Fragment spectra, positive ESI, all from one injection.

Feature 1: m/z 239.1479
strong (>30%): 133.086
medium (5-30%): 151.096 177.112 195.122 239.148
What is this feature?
C10H22O6, seen as [M+H]+; assigned to pentaethylene glycol, OCCOCCOCCOCCOCCO. Likely class: Organooxygen compounds. RT 151 s.
Structure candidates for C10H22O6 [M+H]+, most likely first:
  pentaethylene glycol, OCCOCCOCCOCCOCCO 93%
  none of these 7%
Peak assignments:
  133.086 C6H13O3+ (*CCOCCOCCO)
  151.096 C6H15O4+ (*OCCOCCOCCO)
  177.112 C8H17O4+ (*CCOCCOCCOCCO)
  195.122 C8H19O5+ (loss of C2H4O)
  239.148 C10H23O6+ precursor

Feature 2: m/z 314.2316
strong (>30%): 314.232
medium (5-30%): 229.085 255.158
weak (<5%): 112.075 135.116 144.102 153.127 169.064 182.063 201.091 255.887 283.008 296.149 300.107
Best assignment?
Composition C17H32NO4+; not identified further. Likely class: Fatty Acyls. RT 199 s.
Peak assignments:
  112.075 C6H10NO+
  135.116 C10H15+
  144.102 C7H14NO2+
  153.127 C10H17O+
  255.158 C14H23O4+ (loss of C3H9N)
  314.232 C17H32NO4+ precursor

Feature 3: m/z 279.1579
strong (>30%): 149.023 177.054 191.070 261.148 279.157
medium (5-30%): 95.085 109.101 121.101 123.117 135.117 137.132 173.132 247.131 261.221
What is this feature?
Ion formula probably C16H23O4+. RT 256 s.
Peak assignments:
  95.085 C7H11+
  109.101 C8H13+
  121.101 C9H13+
  123.117 C9H15+
  135.117 C10H15+
  137.132 C10H17+
  149.023 C8H5O3+
  173.132 C13H17+
  177.054 C10H9O3+
  191.070 C11H11O3+ (loss of C5H12O)
  247.131 C15H19O3+ (loss of CH4O)
  261.148 C16H21O3+ (loss of H2O)
  279.157 C16H23O4+ precursor

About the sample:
Species: Homo sapiens
Mass spectrometer: LTQ Velos ETD
Clinical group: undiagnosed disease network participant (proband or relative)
Material: blood plasma
Method: LC-MS/MS lipidomics positive mode
Project: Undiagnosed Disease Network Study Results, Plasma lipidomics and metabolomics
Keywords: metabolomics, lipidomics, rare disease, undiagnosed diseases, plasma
